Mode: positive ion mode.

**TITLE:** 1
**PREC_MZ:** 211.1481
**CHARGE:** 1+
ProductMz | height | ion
79.0544 | 6 | C6H7+ (loss of C10H12)
81.0700 | 6 | C6H9+ (loss of C10H10)
91.0542 | 10 | C7H7+ (loss of C9H12)
93.0699 | 4 | C7H9+ (loss of C9H10)
95.0855 | 3 | C7H11+ (loss of C9H8)
105.0699 | 4 | C8H9+ (loss of C8H10)
115.0541 | 3 | C9H7+ (loss of C7H12)
117.0698 | 8 | C9H9+ (loss of C7H10)
128.0620 | 8 | C10H8+•
129.0698 | 18 | C10H9+ (loss of C6H10)
131.0855 | 11 | C10H11+ (loss of C6H8)
141.0698 | 19 | C11H9+ (loss of C5H10)
142.0778 | 4 | C11H10+•
143.0856 | 11 | C11H11+ (loss of C5H8)
145.1012 | 3 | C11H13+ (loss of C5H6)
153.0699 | 3 | C12H9+ (loss of C4H10)
154.0777 | 8 | C12H10+•
155.0855 | 23 | C12H11+ (loss of C4H8)
157.1012 | 6 | C12H13+ (loss of C4H6)
167.0855 | 6 | C13H11+ (loss of C3H8)
168.0934 | 4 | C13H12+•
169.1012 | 27 | C13H13+ (loss of C3H6)
170.1090 | 5 | C13H14+•
181.1011 | 5 | C14H13+ (loss of C2H6)
182.1090 | 4 | C14H14+•
183.1168 | 11 | C14H15+ (loss of C2H4)
196.1246 | 3 | C15H16+•
211.1484 | 100 | C16H19+ (precursor)
//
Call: The ion is C16H19+. (p = 0.99). RT = 560 s

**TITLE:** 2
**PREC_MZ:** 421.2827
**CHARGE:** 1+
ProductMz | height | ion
79.0544 | 3 | C6H7+
80.0496 | 8 | C5H6N+
81.0700 | 4 | C6H9+
82.0652 | 3 | C5H8N+
91.0542 | 5 | C7H7+
93.0699 | 5 | C7H9+
94.0651 | 37 | C6H8N+
95.0855 | 4 | C7H11+
96.0807 | 4 | C6H10N+
105.0699 | 5 | C8H9+
107.0855 | 2 | C8H11+
108.0807 | 2 | 
119.0856 | 7 | C9H11+
121.1011 | 3 | C9H13+
122.0964 | 2 | 
133.1012 | 5 | C10H13+
142.0264 | 10 | C2H9NO4P+
245.2265 | 6 | C18H29+ (loss of C2H13N2O5P)
260.2374 | 2 | C18H30N+ (loss of C2H12NO5P)
262.2530 | 100 | C18H32N+ (loss of C2H10NO5P)
280.2635 | 10 | C18H34NO+ (loss of C2H8NO4P)
360.2301 | 4 | C18H35NO4P+ (loss of C2H7NO)
378.2404 | 2 | C18H37NO5P+ (loss of C2H5N)
386.2455 | 3 | C20H37NO4P+ (loss of H2O + NH3)
//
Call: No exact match. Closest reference: Sphingosyl PE (d18:1), CCCCCCCCCCCCCC=CC(O)C(N)COP(=O)([O-])OCC[NH3+] ([M+H]+ 423.2982), shifted by -2.0157 (-H2). That gives C20H41N2O5P ([M+H]+). The link is tentative. RT = 511 s

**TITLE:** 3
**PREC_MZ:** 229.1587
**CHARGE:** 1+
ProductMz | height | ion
79.0545 | 11 | C6H7+ (loss of C10H14O)
81.0701 | 32 | C6H9+ (loss of C10H12O)
91.0544 | 27 | C7H7+ (loss of C9H14O)
93.0700 | 14 | C7H9+ (loss of C9H12O)
95.0492 | 8 | C6H7O+ (loss of C10H14)
95.0856 | 18 | C7H11+ (loss of C9H10O)
105.0700 | 21 | C8H9+ (loss of C8H12O)
107.0855 | 15 | C8H11+ (loss of C8H10O)
109.1013 | 25 | C8H13+ (loss of C8H8O)
119.0856 | 17 | C9H11+ (loss of C7H10O)
123.1169 | 23 | C9H15+ (loss of C7H6O)
131.0857 | 10 | C10H11+ (loss of C6H10O)
133.1013 | 100 | C10H13+ (loss of C6H8O)
143.0858 | 11 | C11H11+ (loss of C5H10O)
145.1015 | 7 | C11H13+ (loss of C5H8O)
147.0807 | 9 | C10H11O+ (loss of C6H10)
151.1119 | 82 | C10H15O+ (loss of C6H6)
161.0963 | 22 | C11H13O+ (loss of C5H8)
169.1009 | 8 | C13H13+ (loss of C3H8O)
169.1223 | 8 | 
179.1068 | 53 | 
183.1170 | 11 | C14H15+ (loss of C2H6O)
187.1118 | 8 | C13H15O+ (loss of C3H6)
197.1171 | 17 | 
211.0754 | 10 | 
211.1491 | 10 | C16H19+ (loss of H2O)
215.1281 | 96 | 
229.1592 | 58 | C16H21O+ (precursor)
//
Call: The ion is C16H21O+. (p = 0.99). RT = 483 s

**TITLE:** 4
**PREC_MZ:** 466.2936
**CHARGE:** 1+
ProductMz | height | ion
81.0701 | 2 | 
83.0857 | 2 | 
86.0966 | 16 | C5H12N+
93.0702 | 3 | 
95.0856 | 3 | 
104.1070 | 74 | C5H14NO+
109.1014 | 3 | 
121.1013 | 3 | 
125.0000 | 6 | C2H6O4P+
135.1167 | 2 | 
184.0734 | 100 | C5H15NO4P+
283.2268 | 3 | 
312.2613 | 2 | 
448.2818 | 7 | C22H43NO6P+ (loss of H2O)
466.2925 | 15 | C22H45NO7P+ (precursor)
//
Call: LPC 14:1, C22H44NO7P, [M+H]+; lysophosphatidylcholine by its class-specific fragments. RT = 563 s

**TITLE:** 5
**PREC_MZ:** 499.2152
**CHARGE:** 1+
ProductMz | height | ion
81.0700 | 2 | C6H9+
83.0494 | 2 | C5H7O+
86.0967 | 1 | 
93.0699 | 3 | C7H9+
95.0493 | 2 | C6H7O+
95.0853 | 2 | C7H11+
99.0441 | 2 | C5H7O2+
107.0855 | 2 | C8H11+
109.0649 | 2 | C7H9O+
109.1010 | 2 | C8H13+
119.0854 | 1 | C9H11+
133.1013 | 2 | C10H13+
135.0802 | 1 | C9H11O+
145.1015 | 2 | C11H13+
195.0628 | 8 | C8H12NaO4+
209.0787 | 16 | C9H14NaO4+
213.0735 | 4 | C8H14NaO5+
223.0940 | 7 | C10H16NaO4+
227.0889 | 15 | C9H16NaO5+
295.1151 | 27 | C13H20NaO6+
299.1114 | 1 | 
309.1312 | 15 | C14H22NaO6+ (loss of C8H14O5)
313.1257 | 12 | C13H22NaO7+ (loss of C9H14O4)
327.1407 | 9 | C14H24NaO7+ (loss of C8H12O4)
395.1683 | 16 | C18H28NaO8+ (loss of C4H8O3)
399.1633 | 4 | C17H28NaO9+ (loss of C5H8O2)
413.1794 | 10 | C18H30NaO9+ (loss of C4H6O2)
499.2151 | 100 | C22H36NaO11+ (precursor)
//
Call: Likely formula C22H36O11 ([M+Na]+, ion C22H36NaO11+). (p = 0.98). RT = 514 s

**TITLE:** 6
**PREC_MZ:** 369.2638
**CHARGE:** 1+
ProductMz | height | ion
79.0544 | 7 | C6H7+
81.0701 | 15 | C6H9+
91.0543 | 7 | C7H7+
93.0700 | 12 | C7H9+
95.0492 | 17 | C6H7O+
95.0857 | 12 | C7H11+
97.0651 | 6 | C6H9O+
105.0699 | 7 | C8H9+
107.0856 | 9 | C8H11+
109.1012 | 9 | C8H13+
119.0858 | 8 | C9H11+
121.1011 | 9 | C9H13+
125.0597 | 6 | C7H9O2+
131.0859 | 6 | C10H11+
133.1012 | 8 | C10H13+
135.0808 | 6 | C9H11O+
135.1169 | 6 | C10H15+
145.1011 | 7 | C11H13+
147.1169 | 5 | C11H15+
151.1119 | 22 | C10H15O+
159.1169 | 6 | C12H15+
161.1328 | 6 | C12H17+
163.1115 | 6 | C11H15O+
165.1274 | 10 | C11H17O+
221.1534 | 10 | C14H21O2+ (loss of C7H16O3)
277.2165 | 100 | C18H29O2+ (loss of C3H8O3)
295.2273 | 9 | C18H31O3+ (loss of C3H6O2)
334.1736 | 9 | 
//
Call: The ion is C21H37O5+. (p = 0.99). RT = 457 s

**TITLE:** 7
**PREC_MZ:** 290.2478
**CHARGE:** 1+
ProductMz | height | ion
81.0701 | 4 | C6H9+
85.0651 | 2 | 
93.0698 | 2 | 
95.0855 | 4 | C7H11+ (loss of C12H21NO)
105.0701 | 1 | 
107.0854 | 2 | 
109.1011 | 2 | 
119.0857 | 2 | 
121.1011 | 2 | 
123.0806 | 2 | 
133.1011 | 2 | 
135.1171 | 3 | 
138.1278 | 65 | C9H16N+ (loss of C10H16O)
149.1325 | 5 | C11H17+ (loss of C8H15NO)
159.1170 | 4 | C12H15+ (loss of C7H17NO)
161.1326 | 3 | C12H17+ (loss of C7H15NO)
163.0752 | 2 | 
177.1275 | 8 | C12H17O+ (loss of C7H15N)
195.1386 | 5 | 
205.1224 | 10 | 
209.1537 | 10 | 
219.1380 | 4 | 
222.1582 | 2 | 
223.1331 | 2 | 
237.1485 | 10 | 
255.1592 | 4 | 
272.1673 | 2 | 
290.2471 | 100 | C19H32NO+ (precursor)
//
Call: The ion is C19H32NO+. (p = 0.90). RT = 420 s

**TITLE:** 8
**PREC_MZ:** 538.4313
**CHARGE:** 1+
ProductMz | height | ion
84.0809 | 2 | C5H10N+
86.0965 | 2 | C5H12N+
88.0758 | 5 | C4H10NO+
89.0597 | 2 | 
102.0914 | 4 | C5H12NO+
114.0914 | 2 | C6H12NO+
132.1019 | 2 | C6H14NO2+
146.1176 | 3 | C7H16NO2+
176.1282 | 1 | 
190.1441 | 1 | 
212.2372 | 2 | C14H30N+
238.2532 | 2 | C16H32N+
240.2688 | 2 | C16H34N+
256.2636 | 42 | C16H34NO+
300.2899 | 24 | C18H38NO2+
344.3161 | 22 | C20H42NO3+ (loss of C8H18O5)
432.3685 | 10 | C24H50NO5+ (loss of C4H10O3)
476.3949 | 5 | C26H54NO6+ (loss of C2H6O2)
520.4209 | 9 | C28H58NO7+ (loss of H2O)
538.4317 | 100 | C28H60NO8+ (precursor)
//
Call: Tentative composition C28H60NO8+. (p = 0.69). RT = 529 s.
Ranked candidates for C28H59NO8 [M+H]+: CCCCCCCCCCCCN(CCOCCOCCOCCO)CCOCCOCCOCCO, p=0.20 | CCCCCCCCCCCCN(CCOCCO)CCOCCOCCOCCOCCOCCO (in silico), p=0.06 | something else, p=0.74

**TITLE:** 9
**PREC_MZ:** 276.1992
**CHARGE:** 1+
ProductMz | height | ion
79.0545 | 3 | 
81.0701 | 16 | C6H9+ (loss of C8H21NO2S)
83.0857 | 16 | C6H11+ (loss of C8H19NO2S)
85.0650 | 3 | 
85.1016 | 3 | 
93.0701 | 6 | C7H9+ (loss of C7H21NO2S)
95.0857 | 12 | C7H11+ (loss of C7H19NO2S)
97.0650 | 10 | C6H9O+ (loss of C8H21NOS)
97.1014 | 14 | C7H13+ (loss of C7H17NO2S)
107.0855 | 17 | C8H11+ (loss of C6H19NO2S)
109.1013 | 6 | C8H13+ (loss of C6H17NO2S)
111.0804 | 8 | C7H11O+ (loss of C7H19NOS)
115.0755 | 3 | 
121.1011 | 12 | C9H13+ (loss of C5H17NO2S)
123.1166 | 5 | C9H15+ (loss of C5H15NO2S)
125.0961 | 8 | C8H13O+ (loss of C6H17NOS)
129.0911 | 3 | 
135.1169 | 6 | C10H15+ (loss of C4H15NO2S)
139.1117 | 8 | C9H15O+ (loss of C5H15NOS)
155.0700 | 3 | 
163.1483 | 63 | C12H19+ (loss of C2H11NO2S)
171.1202 | 6 | C10H19S+ (loss of C4H11NO2)
176.0707 | 6 | 
181.1587 | 44 | C12H21O+ (loss of C2H9NOS)
195.1019 | 4 | 
199.1695 | 13 | C12H23O2+ (loss of C2H7NS)
259.1729 | 100 | C14H27O2S+ (loss of NH3)
276.1997 | 11 | C14H30NO2S+ (precursor)
//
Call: Tentative composition C14H30NO2S+. Another ion of the same compound would help confirm this. (p = 0.76). RT = 489 s

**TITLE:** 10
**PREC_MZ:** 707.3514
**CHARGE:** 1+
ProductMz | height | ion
86.0965 | 59 | C5H12N+
87.0554 | 24 | C3H7N2O+
114.0548 | 20 | C5H8NO2+
115.0504 | 26 | C4H7N2O2+
120.0809 | 94 | C8H10N+
127.0500 | 19 | C5H7N2O2+
131.0857 | 11 | C10H11+
131.1182 | 12 | C6H15N2O+
146.0600 | 46 | C9H8NO+
159.0806 | 54 | C11H11O+
163.0874 | 10 | C9H11N2O+
171.0763 | 12 | C7H11N2O3+
172.0718 | 46 | C6H10N3O3+
174.0551 | 100 | C10H8NO2+
188.1436 | 9 | C13H18N+
191.0818 | 11 | C10H11N2O2+
213.0659 | 10 | C12H9N2O2+
229.0936 | 10 | C8H13N4O4+
241.1337 | 22 | C15H17N2O+
260.1042 | 19 | C15H16O4+•
285.1204 | 12 | 
289.1917 | 27 | C17H25N2O2+
290.1502 | 13 | C15H20N3O3+
487.2321 | 11 | C27H35O8+
594.2656 | 14 | 
662.3312 | 13 | C34H44N7O7+ (loss of CH3NO)
690.3281 | 17 | 
707.3518 | 27 | C35H47N8O8+ (precursor)
//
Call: Likely formula C35H46N8O8 ([M+H]+, ion C35H47N8O8+). (p = 0.97). RT = 432 s

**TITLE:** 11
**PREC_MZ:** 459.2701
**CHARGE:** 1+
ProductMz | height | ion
81.0701 | 4 | 
82.0653 | 4 | C5H8N+
84.0810 | 60 | C5H10N+
95.0491 | 3 | 
107.0857 | 3 | 
116.0706 | 3 | 
123.1171 | 3 | 
130.0863 | 8 | C6H12NO2+
149.1077 | 3 | 
150.0912 | 6 | C9H12NO+
167.1181 | 19 | C9H15N2O+
168.1021 | 100 | C9H14NO2+
185.1289 | 5 | C9H17N2O2+
186.1126 | 4 | C9H16NO3+
210.1131 | 5 | C11H16NO3+
213.1237 | 9 | C10H17N2O3+
214.1085 | 3 | 
227.1396 | 11 | C11H19N2O3+
228.1233 | 92 | C11H18NO4+
231.1343 | 26 | C10H19N2O4+
273.1445 | 12 | C12H21N2O5+ (loss of C10H18O3)
335.2324 | 4 | 
371.2559 | 4 | 
381.2395 | 3 | 
399.2495 | 24 | C20H35N2O6+ (loss of C2H4O2)
413.2654 | 8 | C21H37N2O6+ (loss of CH2O2)
417.2600 | 66 | C20H37N2O7+ (loss of C2H2O)
423.2518 | 4 | 
//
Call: Likely formula C22H38N2O8 ([M+H]+, ion C22H39N2O8+). (p = 0.84). RT = 420 s

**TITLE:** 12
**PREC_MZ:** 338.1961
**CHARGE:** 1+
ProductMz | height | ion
79.0545 | 48 | C6H7+
81.0701 | 40 | C6H9+
83.0493 | 35 | 
91.0543 | 100 | C7H7+
93.0700 | 45 | C7H9+
95.0492 | 42 | C6H7O+
95.0856 | 25 | C7H11+
105.0699 | 60 | C8H9+
107.0492 | 27 | C7H7O+
107.0856 | 38 | C8H11+
109.0649 | 26 | C7H9O+
117.0699 | 56 | C9H9+
119.0856 | 50 | C9H11+
129.0699 | 53 | C10H9+
131.0856 | 89 | C10H11+
133.1013 | 26 | C10H13+
135.0806 | 29 | C9H11O+
143.0856 | 53 | C11H11+ (loss of C7H17NO5)
145.1013 | 42 | C11H13+ (loss of C7H15NO5)
147.0805 | 35 | C10H11O+ (loss of C8H17NO4)
149.0961 | 36 | C10H13O+ (loss of C8H15NO4)
157.1012 | 41 | C12H13+ (loss of C6H15NO5)
159.0805 | 31 | C11H11O+ (loss of C7H17NO4)
161.0962 | 25 | C11H13O+ (loss of C7H15NO4)
175.1119 | 43 | C12H15O+ (loss of C6H13NO4)
177.0911 | 42 | 
185.0963 | 34 | 
201.1272 | 27 | 
//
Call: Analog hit: 2(3H)-Furanone, 5-[4-[1-(acetyloxy)-4-oxo-5-[(2Z)-2-penten-1-yl]-2-cyclopenten-1-yl]butyl]dihydro- | CCC=CCC1C(=O)C=CC1(CCCCC1CCC(=O)O1)OC(C)=O | [M+NH4]+ | delta -28.0313 | -C2H4. Likely C18H24O5, observed as [M+NH4]+. The formula is firmer than the structure. RT = 523 s

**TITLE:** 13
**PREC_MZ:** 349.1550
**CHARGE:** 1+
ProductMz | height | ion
79.0543 | 4 | C6H7+
81.0700 | 6 | C6H9+
91.0543 | 4 | C7H7+
93.0698 | 5 | C7H9+
95.0856 | 7 | C7H11+
103.0543 | 12 | C8H7+
105.0700 | 7 | C8H9+
107.0856 | 7 | C8H11+
109.1014 | 5 | C8H13+
119.0854 | 6 | C9H11+
121.1012 | 5 | C9H13+
131.0492 | 100 | C9H7O+
131.0855 | 4 | C10H11+
133.1011 | 5 | C10H13+
135.0805 | 5 | C9H11O+
143.0855 | 4 | 
145.1013 | 5 | C11H13+
147.0804 | 4 | 
147.1170 | 5 | C11H15+
151.0750 | 5 | C9H11O2+ (loss of C12H10N2O)
159.0804 | 4 | 
159.1170 | 4 | 
202.0862 | 6 | C12H12NO2+ (loss of C9H9NO)
225.1640 | 4 | 
243.1747 | 4 | 
285.1857 | 6 | 
289.1333 | 7 | C19H17N2O+ (loss of C2H4O2)
331.1907 | 6 | 
//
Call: Likely formula C21H20N2O3 ([M+H]+, ion C21H21N2O3+). (p = 0.98). RT = 563 s.
Ranked candidates for C21H20N2O3 [M+H]+: COC(=O)C(Cc1c[nH]c2ccccc12)NC(=O)C=Cc1ccccc1, p=0.50 | something else, p=0.50

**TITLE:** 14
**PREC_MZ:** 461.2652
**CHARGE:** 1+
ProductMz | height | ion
100.0394 | 2 | 
135.0805 | 14 | C9H11O+
147.0806 | 3 | 
161.0962 | 4 | 
173.0963 | 13 | C12H13O+
209.1173 | 16 | C12H17O3+
234.1127 | 100 | C13H16NO3+
251.1644 | 3 | 
402.1920 | 2 | 
//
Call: Likely formula C25H33NO6 ([M+NH4]+, ion C25H37N2O6+). Class: Benzene and substituted derivatives. (p = 0.93). RT = 573 s.
Ranked candidates for C25H33NO6 [M+NH4]+: CC(C)OCC(O)COc1ccc(C(C)(C)c2ccc(OCC3CNC(=O)O3)cc2)cc1 (in silico), p=0.20 | something else, p=0.80

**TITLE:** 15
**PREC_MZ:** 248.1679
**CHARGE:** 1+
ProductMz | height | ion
79.0544 | 3 | 
81.0700 | 9 | C6H9+ (loss of C6H17NO2S)
83.0857 | 5 | C6H11+ (loss of C6H15NO2S)
93.0699 | 11 | C7H9+ (loss of C5H17NO2S)
95.0855 | 12 | C7H11+ (loss of C5H15NO2S)
97.0648 | 15 | C6H9O+ (loss of C6H17NOS)
107.0855 | 15 | C8H11+ (loss of C4H15NO2S)
109.1012 | 7 | C8H13+ (loss of C4H13NO2S)
111.0805 | 5 | C7H11O+ (loss of C5H15NOS)
111.1168 | 5 | C8H15+ (loss of C4H11NO2S)
115.0754 | 2 | 
135.1168 | 65 | C10H15+ (loss of C2H11NO2S)
143.0889 | 6 | C8H15S+ (loss of C4H11NO2)
153.1274 | 75 | C10H17O+ (loss of C2H9NOS)
171.1380 | 18 | C10H19O2+ (loss of C2H7NS)
231.1414 | 100 | C12H23O2S+ (loss of NH3)
248.1682 | 4 | C12H26NO2S+ (precursor)
//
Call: The ion is C12H26NO2S+. (p = 0.98). RT = 407 s

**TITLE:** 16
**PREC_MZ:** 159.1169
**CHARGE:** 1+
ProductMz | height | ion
79.0545 | 5 | C6H7+ (loss of C6H8)
81.0701 | 4 | C6H9+ (loss of C6H6)
88.9686 | 2 | 
90.9477 | 2 | 
91.0543 | 13 | C7H7+ (loss of C5H8)
93.0698 | 2 | C7H9+ (loss of C5H6)
95.0855 | 1 | 
103.0544 | 1 | 
105.0700 | 13 | C8H9+ (loss of C4H6)
107.9507 | 2 | 
115.0544 | 3 | C9H7+ (loss of C3H8)
116.0621 | 1 | 
117.0699 | 33 | C9H9+ (loss of C3H6)
118.0777 | 1 | 
119.0857 | 3 | C9H11+ (loss of C3H4)
128.0621 | 1 | 
128.9509 | 7 | 
129.0699 | 5 | C10H9+ (loss of C2H6)
130.0779 | 3 | 
131.0494 | 1 | 
131.0856 | 48 | C10H11+ (loss of C2H4)
135.9454 | 3 | 
144.0934 | 9 | C11H12+•
146.9614 | 3 | 
153.9563 | 1 | 
157.1013 | 2 | 
159.1170 | 100 | C12H15+ (precursor)
//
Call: The ion is C12H15+. (p = 1.00). RT = 443 s

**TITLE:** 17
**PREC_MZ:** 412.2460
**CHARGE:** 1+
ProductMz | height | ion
81.0702 | 5 | C6H9+
86.0965 | 19 | C5H12N+
93.0698 | 5 | C7H9+
95.0490 | 4 | C6H7O+
95.0856 | 5 | C7H11+
97.0650 | 5 | C6H9O+
104.1070 | 86 | C5H14NO+
105.0700 | 5 | C8H9+
107.0856 | 5 | C8H11+
119.0857 | 5 | C9H11+
124.9999 | 8 | C2H6O4P+
151.0756 | 6 | C9H11O2+
171.1168 | 5 | C13H15+
184.0734 | 100 | C5H15NO4P+
229.1804 | 6 | C13H25O3+ (loss of C5H14NO4P)
269.0343 | 8 | 
283.0501 | 9 | 
331.1532 | 5 | 
331.1910 | 9 | 
349.1654 | 6 | 
349.2005 | 6 | 
359.1477 | 5 | 
359.1860 | 8 | 
377.1530 | 8 | 
377.1988 | 10 | 
394.2369 | 12 | 
395.1650 | 5 | 
412.2450 | 21 | C18H39NO7P+ (precursor)
//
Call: Fragments are those of a lysophosphatidylcholine. Mass fits LPC 10:0, C18H38NO7P, as [M+H]+. RT = 459 s

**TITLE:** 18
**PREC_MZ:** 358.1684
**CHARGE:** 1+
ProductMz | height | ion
79.0544 | 5 | C6H7+
80.0497 | 15 | C5H6N+
81.0701 | 18 | C6H9+
91.0541 | 6 | C7H7+
93.0700 | 6 | C7H9+
94.0652 | 8 | C6H8N+
95.0856 | 16 | C7H11+
97.0107 | 7 | C5H5S+
100.0216 | 6 | C4H6NS+
105.0699 | 7 | C8H9+
111.0264 | 10 | C6H7S+
112.0216 | 25 | C5H6NS+
119.0856 | 7 | C9H11+
126.0373 | 19 | C6H8NS+
137.0420 | 6 | C8H9S+
138.0373 | 44 | C7H8NS+
151.0576 | 9 | C9H11S+
152.0530 | 20 | C8H10NS+
158.0272 | 30 | C6H8NO2S+
172.0428 | 10 | C7H10NO2S+ (loss of C10H18O3)
178.1591 | 17 | C12H20N+ (loss of C5H8O5S)
184.0428 | 19 | C8H10NO2S+ (loss of C9H18O3)
193.1046 | 6 | C12H17S+ (loss of C5H11NO5)
198.0584 | 23 | C9H12NO2S+ (loss of C8H16O3)
210.1312 | 17 | C12H20NS+ (loss of C5H8O5)
236.1469 | 53 | C14H22NS+ (loss of C3H6O5)
282.1524 | 100 | C15H24NO2S+ (loss of C2H4O3)
358.1685 | 11 | C17H28NO5S+ (precursor)
//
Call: Tentative composition C17H28NO5S+. (p = 0.79). RT = 468 s

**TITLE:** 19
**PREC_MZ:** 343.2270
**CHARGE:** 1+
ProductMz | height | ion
81.0701 | 15 | C6H9+
93.0699 | 13 | C7H9+
95.0855 | 17 | C7H11+
105.0700 | 7 | C8H9+
107.0856 | 11 | C8H11+
109.1013 | 10 | C8H13+
119.0855 | 10 | C9H11+
121.0649 | 100 | C8H9O+
121.1013 | 12 | C9H13+
133.1013 | 11 | C10H13+
135.0803 | 13 | C9H11O+
135.1169 | 42 | C10H15+
145.1009 | 8 | C11H13+ (loss of C11H18O3)
147.0806 | 14 | C10H11O+ (loss of C12H20O2)
147.1169 | 9 | C11H15+ (loss of C11H16O3)
149.1328 | 7 | C11H17+ (loss of C11H14O3)
159.1173 | 8 | C12H15+ (loss of C10H16O3)
161.0962 | 12 | C11H13O+ (loss of C11H18O2)
161.1326 | 7 | C12H17+ (loss of C10H14O3)
163.1483 | 16 | C12H19+ (loss of C10H12O3)
173.0963 | 12 | C12H13O+ (loss of C10H18O2)
187.1118 | 8 | C13H15O+ (loss of C9H16O2)
267.1745 | 7 | C19H23O+ (loss of C3H8O2)
269.1900 | 24 | C19H25O+ (loss of C3H6O2)
297.2220 | 9 | C21H29O+ (loss of CH2O2)
325.1811 | 8 | 
325.2170 | 19 | C22H29O2+ (loss of H2O)
343.2262 | 13 | C22H31O3+ (precursor)
//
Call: Likely formula C22H30O3 ([M+H]+, ion C22H31O3+). (p = 0.95). RT = 571 s.
Ranked candidates for C22H30O3 [M+H]+: 3-oxo-23,24-bisnorchola-1,4-dien-22-oate, CC(C(=O)O)C1CCC2C3CCC4=CC(=O)C=CC4(C)C3CCC12C, p=0.34 | something else, p=0.66

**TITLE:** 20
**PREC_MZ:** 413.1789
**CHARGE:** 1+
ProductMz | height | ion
81.0699 | 5 | C6H9+
91.0542 | 3 | C7H7+
93.0698 | 3 | C7H9+
95.0488 | 2 | C6H7O+
95.0856 | 4 | C7H11+
105.0698 | 3 | C8H9+
107.0855 | 5 | C8H11+
109.1011 | 3 | C8H13+
119.0857 | 4 | C9H11+
121.1011 | 3 | C9H13+
131.0854 | 3 | C10H11+
133.1010 | 3 | C10H13+
135.0804 | 2 | C9H11O+
141.0526 | 2 | C5H10NaO3+
145.1012 | 3 | C11H13+
147.1168 | 2 | C11H15+
159.1169 | 4 | C12H15+
185.1326 | 2 | C14H17+
189.1277 | 3 | C13H17O+
195.0628 | 3 | C8H12NaO4+
209.0787 | 19 | C9H14NaO4+
223.0945 | 4 | C10H16NaO4+ (loss of C8H14O5)
227.0892 | 35 | C9H16NaO5+ (loss of C9H14O4)
295.1152 | 15 | C13H20NaO6+ (loss of C5H10O3)
309.1314 | 11 | C14H22NaO6+ (loss of C4H8O3)
313.1262 | 10 | C13H22NaO7+ (loss of C5H8O2)
327.1413 | 15 | C14H24NaO7+ (loss of C4H6O2)
413.1791 | 100 | C18H30NaO9+ (precursor)
//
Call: Likely formula C18H30O9 ([M+Na]+, ion C18H30NaO9+). (p = 0.92). RT = 462 s

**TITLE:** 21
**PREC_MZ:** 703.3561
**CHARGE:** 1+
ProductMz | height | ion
86.0965 | 58 | C5H12N+
114.0550 | 20 | C5H8NO2+
115.0502 | 17 | C4H7N2O2+
120.0808 | 100 | C8H10N+
127.0503 | 12 | C5H7N2O2+
130.0652 | 23 | C9H8N+
159.0804 | 44 | C11H11O+
159.0919 | 91 | C10H11N2+
172.0717 | 28 | C6H10N3O3+
187.0867 | 12 | C11H11N2O+
188.0707 | 19 | C11H10NO2+
188.1433 | 17 | C13H18N+
223.0868 | 39 | C14H11N2O+
227.1544 | 14 | C15H19N2+
228.1135 | 12 | C13H14N3O+
256.1079 | 34 | C14H14N3O2+
267.0768 | 14 | C15H11N2O3+
284.1031 | 42 | C15H14N3O3+
285.1195 | 13 | C11H17N4O5+
289.1912 | 26 | C17H25N2O2+
290.1500 | 24 | C15H20N3O3+
370.1509 | 13 | C18H20N5O4+
415.1730 | 12 | C19H23N6O5+
483.2354 | 16 | C24H31N6O5+
658.3353 | 21 | C35H44N7O6+ (loss of CH3NO)
675.3613 | 14 | C35H47N8O6+ (loss of CO)
686.3294 | 26 | C36H44N7O7+ (loss of NH3)
703.3571 | 32 | C36H47N8O7+ (precursor)
//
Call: Likely formula C36H46N8O7 ([M+H]+, ion C36H47N8O7+). Class: Carboxylic acids and derivatives. (p = 0.98). RT = 436 s

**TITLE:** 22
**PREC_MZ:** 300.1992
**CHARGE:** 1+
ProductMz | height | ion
79.0545 | 36 | C6H7+
81.0701 | 17 | C6H9+
83.0493 | 11 | C5H7O+
83.0858 | 5 | C6H11+
85.1013 | 11 | C6H13+
91.0543 | 7 | C7H7+
93.0700 | 33 | C7H9+
95.0857 | 13 | C7H11+
105.0700 | 6 | C8H9+ (loss of C8H21NO2S)
107.0856 | 23 | C8H11+ (loss of C8H19NO2S)
109.1012 | 7 | C8H13+ (loss of C8H17NO2S)
119.0855 | 5 | C9H11+ (loss of C7H19NO2S)
121.0649 | 9 | C8H9O+ (loss of C8H21NOS)
121.1013 | 20 | C9H13+ (loss of C7H17NO2S)
123.1169 | 6 | C9H15+ (loss of C7H15NO2S)
125.0598 | 17 | C7H9O2+ (loss of C9H21NS)
131.0856 | 6 | C10H11+ (loss of C6H19NO2S)
135.0806 | 10 | C9H11O+ (loss of C7H19NOS)
139.0755 | 19 | C8H11O2+ (loss of C8H19NS)
145.1013 | 6 | C11H13+ (loss of C5H17NO2S)
153.0911 | 8 | C9H13O2+ (loss of C7H17NS)
161.1327 | 12 | C12H17+ (loss of C4H13NO2S)
163.1483 | 100 | C12H19+ (loss of C4H11NO2S)
177.1638 | 7 | C13H21+ (loss of C3H9NO2S)
187.1482 | 17 | C14H19+ (loss of C2H11NO2S)
205.1589 | 16 | C14H21O+ (loss of C2H9NOS)
223.1695 | 12 | C14H23O2+ (loss of C2H7NS)
236.1105 | 11 | 
//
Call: The ion is C16H30NO2S+. (p = 0.93). RT = 508 s

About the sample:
Source given for the study: environmental samples
Acquired on: Q Exactive
Study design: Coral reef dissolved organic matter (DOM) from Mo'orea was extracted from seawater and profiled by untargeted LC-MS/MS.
This injection: setting: coral reef, Mo'orea; material: seawater DOM (PPL extract); method: Q Exactive LC-MS/MS, PPL extract
Data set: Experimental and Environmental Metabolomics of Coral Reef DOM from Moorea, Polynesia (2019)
